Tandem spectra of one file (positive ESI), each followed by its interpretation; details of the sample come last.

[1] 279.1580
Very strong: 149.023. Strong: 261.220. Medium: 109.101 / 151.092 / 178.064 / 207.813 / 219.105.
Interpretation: Likely formula C16H22O4 ([M+H]+, ion C16H23O4+). tR 34.1 min.
Possible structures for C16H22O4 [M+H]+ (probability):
  Dibutyl phthalate, CCCCOC(=O)c1ccccc1C(=O)OCCCC, p=0.30
  Diisobutyl phthalate, CC(C)COC(=O)c1ccccc1C(=O)OCC(C)C, p=0.04
  Octyl hydrogen phthalate, CCCCCCCCOC(=O)c1ccccc1C(=O)O, p=0.04
  not listed, p=0.62
Assigned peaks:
  109.101 C8H13+
  149.023 C8H5O3+

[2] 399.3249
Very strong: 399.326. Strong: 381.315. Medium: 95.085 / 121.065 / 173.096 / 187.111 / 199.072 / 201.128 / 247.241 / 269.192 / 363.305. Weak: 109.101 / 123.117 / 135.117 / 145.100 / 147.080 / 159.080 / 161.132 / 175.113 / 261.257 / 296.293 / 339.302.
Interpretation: The ion is C27H43O2+. tR 34.7 min.
Possible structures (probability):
  C=C1CC(=O)C(O)CC1=CC=C1CCCC2(C)C1CCC2C(C)CCCC(C)C as [M+H]+, p=0.09
  C=C1CC(O)(O)C(O)CC1=CC=C1CCCC2(C)C1CCC2C(C)CCCC(C)C as [M+H-H2O]+, p=0.05
  CC(C)CCCC(C)C1CCC2C3C=CC4=CC(=O)C(O)CC4(C)C3CCC12C as [M+H]+, p=0.04
  not listed, p=0.82
Assigned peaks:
  95.085 C7H11+
  109.101 C8H13+
  121.065 C8H9O+
  123.117 C9H15+
  135.117 C10H15+
  147.080 C10H11O+
  159.080 C11H11O+
  161.132 C12H17+
  173.096 C12H13O+
  187.111 C13H15O+
  201.128 C14H17O+
  247.241 C18H31+
  261.257 C19H33+
  363.305 C27H39+
  381.315 C27H41O+
  399.326 C27H43O2+ (precursor)

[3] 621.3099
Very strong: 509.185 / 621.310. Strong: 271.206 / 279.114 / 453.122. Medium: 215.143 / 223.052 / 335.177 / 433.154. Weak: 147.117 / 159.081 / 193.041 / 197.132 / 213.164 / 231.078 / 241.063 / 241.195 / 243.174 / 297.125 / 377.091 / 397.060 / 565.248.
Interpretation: Likely formula C33H50O7P2 ([M+H]+, ion C33H51O7P2+). tR 36.7 min.
Possible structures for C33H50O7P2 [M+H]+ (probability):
  CC(C)(C)c1ccc(OP2OCC3(CO2)COP(=O)(Oc2ccc(C(C)(C)C)cc2C(C)(C)C)OC3)c(C(C)(C)C)c1, p=0.30
  CC(C)(C)c1ccc(OP2(=O)OCC3(CO2)COP(=O)(c2ccc(C(C)(C)C)cc2C(C)(C)C)OC3)c(C(C)(C)C)c1 (in silico), p=0.04
  not listed, p=0.66
Assigned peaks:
  147.117 C11H15+
  159.081 C11H11O+
  213.164 C16H21+
  215.143 C15H19O+
  223.052 C11H12O3P+
  241.195 C18H25+
  243.174 C17H23O+
  271.206 C19H27O+
  279.114 C15H20O3P+
  297.125 C15H22O4P+
  335.177 C19H28O3P+
  377.091 C15H23O7P2+
  397.060 C17H19O7P2+
  433.154 C19H31O7P2+
  453.122 C21H27O7P2+
  509.185 C25H35O7P2+
  565.248 C29H43O7P2+
  621.310 C33H51O7P2+ (precursor)

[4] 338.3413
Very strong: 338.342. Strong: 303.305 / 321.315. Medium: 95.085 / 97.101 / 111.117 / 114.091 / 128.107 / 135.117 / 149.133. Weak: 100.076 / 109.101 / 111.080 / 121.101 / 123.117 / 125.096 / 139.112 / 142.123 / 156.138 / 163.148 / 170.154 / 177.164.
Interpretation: FA 22:1 amide, C22H43NO, [M+H]+ (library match). The chain is known only by its carbons and double bonds. tR 37.4 min.
Assigned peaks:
  97.101 C7H13+
  109.101 C8H13+
  111.117 C8H15+
  114.091 C6H12NO+
  121.101 C9H13+
  123.117 C9H15+
  128.107 C7H14NO+
  135.117 C10H15+
  139.112 C9H15O+
  142.123 C8H16NO+
  149.133 C11H17+
  156.138 C9H18NO+
  163.148 C12H19+
  170.154 C10H20NO+
  177.164 C13H21+
  303.305 C22H39+
  321.315 C22H41O+
  338.342 C22H44NO+ (precursor)

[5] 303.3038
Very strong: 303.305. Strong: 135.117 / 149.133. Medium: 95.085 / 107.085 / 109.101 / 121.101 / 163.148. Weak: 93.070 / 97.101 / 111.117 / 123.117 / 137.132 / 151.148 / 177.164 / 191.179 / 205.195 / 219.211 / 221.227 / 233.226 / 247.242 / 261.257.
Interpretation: The ion is C22H39+. tR 37.6 min.
Possible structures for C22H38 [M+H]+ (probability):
  CCC=CCC=CCC=CCC=CCCCCCCCCC (in silico), p=0.11
  not listed, p=0.89
Assigned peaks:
  93.070 C7H9+
  95.085 C7H11+
  97.101 C7H13+
  107.085 C8H11+
  109.101 C8H13+
  111.117 C8H15+
  121.101 C9H13+
  123.117 C9H15+
  135.117 C10H15+
  137.132 C10H17+
  149.133 C11H17+
  151.148 C11H19+
  163.148 C12H19+
  177.164 C13H21+
  191.179 C14H23+
  205.195 C15H25+
  219.211 C16H27+
  221.227 C16H29+
  233.226 C17H29+
  247.242 C18H31+
  261.257 C19H33+
  303.305 C22H39+ (precursor)

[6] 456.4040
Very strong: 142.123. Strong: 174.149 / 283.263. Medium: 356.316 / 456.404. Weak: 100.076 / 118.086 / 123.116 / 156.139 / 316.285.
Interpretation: Best ion formula, uncertain: C27H54NO4+. tR 38.9 min.
Assigned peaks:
  100.076 C5H10NO+
  118.086 C5H12NO2+
  142.123 C8H16NO+
  174.149 C9H20NO2+
  283.263 C18H35O2+
  316.285 C18H38NO3+
  356.316 C21H42NO3+
  456.404 C27H54NO4+ (precursor)

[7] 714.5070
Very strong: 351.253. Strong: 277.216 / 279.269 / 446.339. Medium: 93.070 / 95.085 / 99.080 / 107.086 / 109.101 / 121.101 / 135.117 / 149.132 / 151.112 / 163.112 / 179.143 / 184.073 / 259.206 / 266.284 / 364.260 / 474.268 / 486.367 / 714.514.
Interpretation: The ion is C39H73NO8P+. tR 40.6 min.
Assigned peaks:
  93.070 C7H9+
  95.085 C7H11+
  99.080 C6H11O+
  107.086 C8H11+
  109.101 C8H13+
  121.101 C9H13+
  135.117 C10H15+
  149.132 C11H17+
  151.112 C10H15O+
  163.112 C11H15O+
  179.143 C12H19O+
  184.073 C5H15NO4P+
  259.206 C18H27O+
  266.284 C18H36N+
  277.216 C18H29O2+
  279.269 C19H35O+
  351.253 C21H35O4+
  364.260 C18H39NO4P+
  446.339 C24H49NO4P+
  714.514 C39H73NO8P+ (precursor)

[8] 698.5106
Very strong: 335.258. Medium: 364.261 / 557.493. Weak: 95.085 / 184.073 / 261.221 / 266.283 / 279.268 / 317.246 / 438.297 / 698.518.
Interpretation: Likely formula C39H72NO7P ([M+H]+, ion C39H73NO7P+). tR 40.8 min.
Assigned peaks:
  335.258 C21H35O3+
  364.261 C18H39NO4P+
  557.493 C37H65O3+
  698.518 C39H73NO7P+ (precursor)

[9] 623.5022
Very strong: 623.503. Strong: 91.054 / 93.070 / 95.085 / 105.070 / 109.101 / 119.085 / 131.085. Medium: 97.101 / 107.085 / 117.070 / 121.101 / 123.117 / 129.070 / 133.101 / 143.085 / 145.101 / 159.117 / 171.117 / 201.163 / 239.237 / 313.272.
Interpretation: Likely formula C41H68O5 ([M+H-H2O]+, ion C41H67O4+). Likely class: Glycerolipids. tR 41.3 min.
Assigned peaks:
  91.054 C7H7+
  93.070 C7H9+
  95.085 C7H11+
  97.101 C7H13+
  105.070 C8H9+
  107.085 C8H11+
  109.101 C8H13+
  117.070 C9H9+
  119.085 C9H11+
  121.101 C9H13+
  123.117 C9H15+
  129.070 C10H9+
  131.085 C10H11+
  133.101 C10H13+
  143.085 C11H11+
  145.101 C11H13+
  159.117 C12H15+
  171.117 C13H15+
  201.163 C15H21+
  239.237 C16H31O+
  313.272 C19H37O3+
  623.503 C41H67O4+ (precursor)

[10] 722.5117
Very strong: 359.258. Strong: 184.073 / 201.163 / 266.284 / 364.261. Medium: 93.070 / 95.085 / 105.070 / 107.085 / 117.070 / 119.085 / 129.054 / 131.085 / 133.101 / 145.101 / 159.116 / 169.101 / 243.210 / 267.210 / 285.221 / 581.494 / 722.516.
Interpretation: The ion is C41H73NO7P+. tR 41.7 min.
Assigned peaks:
  93.070 C7H9+
  95.085 C7H11+
  105.070 C8H9+
  107.085 C8H11+
  117.070 C9H9+
  119.085 C9H11+
  129.054 C6H9O3+
  131.085 C10H11+
  133.101 C10H13+
  145.101 C11H13+
  159.116 C12H15+
  169.101 C13H13+
  184.073 C5H15NO4P+
  201.163 C15H21+
  243.210 C18H27+
  266.284 C18H36N+
  267.210 C20H27+
  285.221 C20H29O+
  359.258 C23H35O3+
  364.261 C18H39NO4P+
  581.494 C39H65O3+
  722.516 C41H73NO7P+ (precursor)

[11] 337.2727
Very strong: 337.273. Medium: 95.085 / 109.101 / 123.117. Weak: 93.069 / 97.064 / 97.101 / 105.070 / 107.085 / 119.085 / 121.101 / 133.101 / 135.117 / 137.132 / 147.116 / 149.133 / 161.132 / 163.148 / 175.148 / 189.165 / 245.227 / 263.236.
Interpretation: The ion is C21H37O3+. tR 41.7 min.
Assigned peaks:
  93.069 C7H9+
  95.085 C7H11+
  97.064 C6H9O+
  97.101 C7H13+
  105.070 C8H9+
  107.085 C8H11+
  109.101 C8H13+
  119.085 C9H11+
  121.101 C9H13+
  123.117 C9H15+
  133.101 C10H13+
  135.117 C10H15+
  137.132 C10H17+
  147.116 C11H15+
  149.133 C11H17+
  161.132 C12H17+
  163.148 C12H19+
  175.148 C13H19+
  189.165 C14H21+
  245.227 C18H29+
  263.236 C18H31O+
  337.273 C21H37O3+ (precursor)

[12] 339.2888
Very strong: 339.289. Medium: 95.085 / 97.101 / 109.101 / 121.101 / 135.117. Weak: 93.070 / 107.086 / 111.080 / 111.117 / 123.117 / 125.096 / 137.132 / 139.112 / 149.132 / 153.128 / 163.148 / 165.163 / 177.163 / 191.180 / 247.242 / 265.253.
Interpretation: The ion is C21H39O3+. tR 41.8 min.
Assigned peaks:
  93.070 C7H9+
  95.085 C7H11+
  97.101 C7H13+
  107.086 C8H11+
  109.101 C8H13+
  111.080 C7H11O+
  111.117 C8H15+
  121.101 C9H13+
  123.117 C9H15+
  125.096 C8H13O+
  135.117 C10H15+
  137.132 C10H17+
  139.112 C9H15O+
  149.132 C11H17+
  153.128 C10H17O+
  163.148 C12H19+
  165.163 C12H21+
  177.163 C13H21+
  191.180 C14H23+
  247.242 C18H31+
  265.253 C18H33O+
  339.289 C21H39O3+ (precursor)

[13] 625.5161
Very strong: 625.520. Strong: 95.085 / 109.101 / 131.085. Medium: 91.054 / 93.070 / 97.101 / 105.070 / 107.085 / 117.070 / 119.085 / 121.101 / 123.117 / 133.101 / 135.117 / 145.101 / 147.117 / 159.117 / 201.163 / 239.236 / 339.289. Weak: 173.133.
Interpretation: Likely formula C41H70O5 ([M+H-H2O]+, ion C41H69O4+). Likely class: Glycerolipids. tR 43.4 min.
Assigned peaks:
  91.054 C7H7+
  93.070 C7H9+
  95.085 C7H11+
  97.101 C7H13+
  105.070 C8H9+
  107.085 C8H11+
  109.101 C8H13+
  117.070 C9H9+
  119.085 C9H11+
  121.101 C9H13+
  123.117 C9H15+
  131.085 C10H11+
  133.101 C10H13+
  135.117 C10H15+
  145.101 C11H13+
  147.117 C11H15+
  159.117 C12H15+
  173.133 C13H17+
  201.163 C15H21+
  239.236 C16H31O+
  339.289 C21H39O3+
  625.520 C41H69O4+ (precursor)

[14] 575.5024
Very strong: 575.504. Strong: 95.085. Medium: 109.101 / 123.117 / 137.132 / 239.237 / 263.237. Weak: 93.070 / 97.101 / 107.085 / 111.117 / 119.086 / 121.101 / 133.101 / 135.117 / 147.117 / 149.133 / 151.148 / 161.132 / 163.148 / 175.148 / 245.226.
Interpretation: The ion is C37H67O4+. tR 43.5 min.
Assigned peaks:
  93.070 C7H9+
  95.085 C7H11+
  97.101 C7H13+
  107.085 C8H11+
  109.101 C8H13+
  111.117 C8H15+
  119.086 C9H11+
  121.101 C9H13+
  123.117 C9H15+
  133.101 C10H13+
  135.117 C10H15+
  137.132 C10H17+
  147.117 C11H15+
  149.133 C11H17+
  151.148 C11H19+
  161.132 C12H17+
  163.148 C12H19+
  175.148 C13H19+
  239.237 C16H31O+
  245.226 C18H29+
  263.237 C18H31O+
  575.504 C37H67O4+ (precursor)

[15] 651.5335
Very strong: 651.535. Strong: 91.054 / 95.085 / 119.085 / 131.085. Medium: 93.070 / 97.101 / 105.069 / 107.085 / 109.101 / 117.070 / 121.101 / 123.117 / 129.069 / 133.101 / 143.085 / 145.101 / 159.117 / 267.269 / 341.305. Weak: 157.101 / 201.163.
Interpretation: Likely formula C43H72O5 ([M+H-H2O]+, ion C43H71O4+). Likely class: Glycerolipids. tR 43.8 min.
Assigned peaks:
  91.054 C7H7+
  93.070 C7H9+
  95.085 C7H11+
  97.101 C7H13+
  105.069 C8H9+
  107.085 C8H11+
  109.101 C8H13+
  117.070 C9H9+
  119.085 C9H11+
  121.101 C9H13+
  123.117 C9H15+
  129.069 C10H9+
  131.085 C10H11+
  133.101 C10H13+
  143.085 C11H11+
  145.101 C11H13+
  157.101 C12H13+
  159.117 C12H15+
  201.163 C15H21+
  267.269 C18H35O+
  341.305 C21H41O3+
  651.535 C43H71O4+ (precursor)

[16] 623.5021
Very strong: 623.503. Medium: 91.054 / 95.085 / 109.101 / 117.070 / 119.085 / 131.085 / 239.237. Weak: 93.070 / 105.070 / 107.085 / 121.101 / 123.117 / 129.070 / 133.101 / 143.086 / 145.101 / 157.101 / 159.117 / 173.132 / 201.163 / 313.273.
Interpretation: Likely formula C41H68O5 ([M+H-H2O]+, ion C41H67O4+). tR 44.0 min.
Assigned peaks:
  91.054 C7H7+
  93.070 C7H9+
  95.085 C7H11+
  105.070 C8H9+
  107.085 C8H11+
  109.101 C8H13+
  117.070 C9H9+
  119.085 C9H11+
  121.101 C9H13+
  123.117 C9H15+
  129.070 C10H9+
  131.085 C10H11+
  133.101 C10H13+
  143.086 C11H11+
  145.101 C11H13+
  157.101 C12H13+
  159.117 C12H15+
  173.132 C13H17+
  201.163 C15H21+
  239.237 C16H31O+
  313.273 C19H37O3+
  623.503 C41H67O4+ (precursor)

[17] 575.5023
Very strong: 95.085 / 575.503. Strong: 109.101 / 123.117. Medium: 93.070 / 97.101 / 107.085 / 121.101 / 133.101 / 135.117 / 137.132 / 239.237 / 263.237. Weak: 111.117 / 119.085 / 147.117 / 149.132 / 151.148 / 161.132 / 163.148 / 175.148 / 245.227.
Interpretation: The ion is C37H67O4+. tR 44.9 min.
Assigned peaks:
  93.070 C7H9+
  95.085 C7H11+
  97.101 C7H13+
  107.085 C8H11+
  109.101 C8H13+
  111.117 C8H15+
  119.085 C9H11+
  121.101 C9H13+
  123.117 C9H15+
  133.101 C10H13+
  135.117 C10H15+
  137.132 C10H17+
  147.117 C11H15+
  149.132 C11H17+
  151.148 C11H19+
  161.132 C12H17+
  163.148 C12H19+
  175.148 C13H19+
  239.237 C16H31O+
  245.227 C18H29+
  263.237 C18H31O+
  575.503 C37H67O4+ (precursor)

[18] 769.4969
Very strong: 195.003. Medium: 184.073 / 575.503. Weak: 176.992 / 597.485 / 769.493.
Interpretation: Likely formula C40H75O10P ([M+Na]+, ion C40H75NaO10P+). tR 45.4 min.
Assigned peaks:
  184.073 C9H12O4+•
  195.003 C3H9NaO6P+
  769.493 C40H75NaO10P+ (precursor)

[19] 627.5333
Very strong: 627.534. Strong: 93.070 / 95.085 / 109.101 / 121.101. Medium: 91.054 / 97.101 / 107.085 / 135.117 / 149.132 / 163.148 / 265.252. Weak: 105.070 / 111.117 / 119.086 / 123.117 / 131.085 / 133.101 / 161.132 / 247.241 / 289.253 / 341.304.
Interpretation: Likely formula C41H72O5 ([M+H-H2O]+, ion C41H71O4+). tR 46.4 min.
Assigned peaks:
  91.054 C7H7+
  93.070 C7H9+
  95.085 C7H11+
  97.101 C7H13+
  105.070 C8H9+
  107.085 C8H11+
  109.101 C8H13+
  111.117 C8H15+
  119.086 C9H11+
  121.101 C9H13+
  123.117 C9H15+
  131.085 C10H11+
  133.101 C10H13+
  135.117 C10H15+
  149.132 C11H17+
  161.132 C12H17+
  163.148 C12H19+
  247.241 C18H31+
  265.252 C18H33O+
  289.253 C20H33O+
  341.304 C21H41O3+
  627.534 C41H71O4+ (precursor)

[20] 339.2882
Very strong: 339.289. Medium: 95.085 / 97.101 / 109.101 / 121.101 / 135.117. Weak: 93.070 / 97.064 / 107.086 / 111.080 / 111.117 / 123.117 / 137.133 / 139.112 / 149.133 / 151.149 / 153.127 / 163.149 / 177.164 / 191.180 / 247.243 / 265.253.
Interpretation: The ion is C21H39O3+. tR 46.8 min.
Assigned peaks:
  93.070 C7H9+
  95.085 C7H11+
  97.064 C6H9O+
  97.101 C7H13+
  107.086 C8H11+
  109.101 C8H13+
  111.080 C7H11O+
  111.117 C8H15+
  121.101 C9H13+
  123.117 C9H15+
  135.117 C10H15+
  137.133 C10H17+
  139.112 C9H15O+
  149.133 C11H17+
  151.149 C11H19+
  153.127 C10H17O+
  163.149 C12H19+
  177.164 C13H21+
  191.180 C14H23+
  247.243 C18H31+
  265.253 C18H33O+
  339.289 C21H39O3+ (precursor)

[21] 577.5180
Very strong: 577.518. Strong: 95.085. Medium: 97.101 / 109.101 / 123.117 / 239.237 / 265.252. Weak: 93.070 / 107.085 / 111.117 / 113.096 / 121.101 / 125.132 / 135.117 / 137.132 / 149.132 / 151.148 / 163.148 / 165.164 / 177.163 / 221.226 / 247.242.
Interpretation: The ion is C37H69O4+. tR 47.3 min.
Assigned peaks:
  93.070 C7H9+
  95.085 C7H11+
  97.101 C7H13+
  107.085 C8H11+
  109.101 C8H13+
  111.117 C8H15+
  113.096 C7H13O+
  121.101 C9H13+
  123.117 C9H15+
  125.132 C9H17+
  135.117 C10H15+
  137.132 C10H17+
  149.132 C11H17+
  151.148 C11H19+
  163.148 C12H19+
  165.164 C12H21+
  177.163 C13H21+
  221.226 C16H29+
  239.237 C16H31O+
  247.242 C18H31+
  265.252 C18H33O+
  577.518 C37H69O4+ (precursor)

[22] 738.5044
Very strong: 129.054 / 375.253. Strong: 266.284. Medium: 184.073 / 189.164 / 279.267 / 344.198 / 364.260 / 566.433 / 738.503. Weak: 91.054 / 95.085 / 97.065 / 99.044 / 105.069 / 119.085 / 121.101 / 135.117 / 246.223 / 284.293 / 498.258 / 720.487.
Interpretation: The ion is C41H73NO8P+. Likely class: Glycerophospholipids. tR 47.3 min.
Assigned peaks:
  91.054 C7H7+
  95.085 C7H11+
  97.065 C6H9O+
  99.044 C5H7O2+
  105.069 C8H9+
  119.085 C9H11+
  121.101 C9H13+
  129.054 C6H9O3+
  135.117 C10H15+
  184.073 C5H15NO4P+
  189.164 C14H21+
  246.223 C17H28N+
  266.284 C18H36N+
  279.267 C19H35O+
  344.198 C17H31NO4P+
  364.260 C18H39NO4P+
  375.253 C23H35O4+
  566.433 C33H61NO4P+
  738.503 C41H73NO8P+ (precursor)

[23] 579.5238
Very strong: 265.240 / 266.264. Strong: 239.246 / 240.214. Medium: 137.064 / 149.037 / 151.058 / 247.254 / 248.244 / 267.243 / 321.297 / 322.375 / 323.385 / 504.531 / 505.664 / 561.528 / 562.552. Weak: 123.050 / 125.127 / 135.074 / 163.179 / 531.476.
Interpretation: Unknown. tR 47.5 min.

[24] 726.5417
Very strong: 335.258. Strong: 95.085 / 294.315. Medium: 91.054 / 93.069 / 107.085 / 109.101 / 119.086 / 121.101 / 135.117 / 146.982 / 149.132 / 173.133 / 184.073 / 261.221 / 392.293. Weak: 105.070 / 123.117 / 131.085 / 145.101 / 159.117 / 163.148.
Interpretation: The ion is C41H77NO7P+. tR 48.1 min.
Assigned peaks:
  91.054 C7H7+
  93.069 C7H9+
  95.085 C7H11+
  105.070 C8H9+
  107.085 C8H11+
  109.101 C8H13+
  119.086 C9H11+
  121.101 C9H13+
  123.117 C9H15+
  131.085 C10H11+
  135.117 C10H15+
  145.101 C11H13+
  149.132 C11H17+
  159.117 C12H15+
  163.148 C12H19+
  173.133 C13H17+
  184.073 C5H15NO4P+
  261.221 C18H29O+
  294.315 C20H40N+
  335.258 C21H35O3+

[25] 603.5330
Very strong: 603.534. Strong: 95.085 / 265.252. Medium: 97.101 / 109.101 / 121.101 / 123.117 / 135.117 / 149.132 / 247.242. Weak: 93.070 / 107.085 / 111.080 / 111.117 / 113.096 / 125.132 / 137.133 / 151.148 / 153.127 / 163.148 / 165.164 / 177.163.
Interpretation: Likely formula C39H72O5 ([M+H-H2O]+, ion C39H71O4+). Likely class: Glycerolipids. tR 48.2 min.
Assigned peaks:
  93.070 C7H9+
  95.085 C7H11+
  97.101 C7H13+
  107.085 C8H11+
  109.101 C8H13+
  111.080 C7H11O+
  111.117 C8H15+
  113.096 C7H13O+
  121.101 C9H13+
  123.117 C9H15+
  125.132 C9H17+
  135.117 C10H15+
  137.133 C10H17+
  149.132 C11H17+
  151.148 C11H19+
  153.127 C10H17O+
  163.148 C12H19+
  165.164 C12H21+
  177.163 C13H21+
  247.242 C18H31+
  265.252 C18H33O+
  603.534 C39H71O4+ (precursor)

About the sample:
Sample origin: Papio anubis
Mass spectrometer: LTQ Orbitrap Velos (Thermo Scientific)
Preparation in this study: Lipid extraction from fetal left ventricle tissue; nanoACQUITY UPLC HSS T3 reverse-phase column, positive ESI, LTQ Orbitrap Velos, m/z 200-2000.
Study design: Study of how moderate maternal nutrient restriction causing intrauterine growth restriction affects fetal baboon cardiac tissue. Lipidomics of fetal heart tissue was done, with fetuses from control-fed or 70% diet-restricted mothers.
Material: fetal cardiac tissue
Study: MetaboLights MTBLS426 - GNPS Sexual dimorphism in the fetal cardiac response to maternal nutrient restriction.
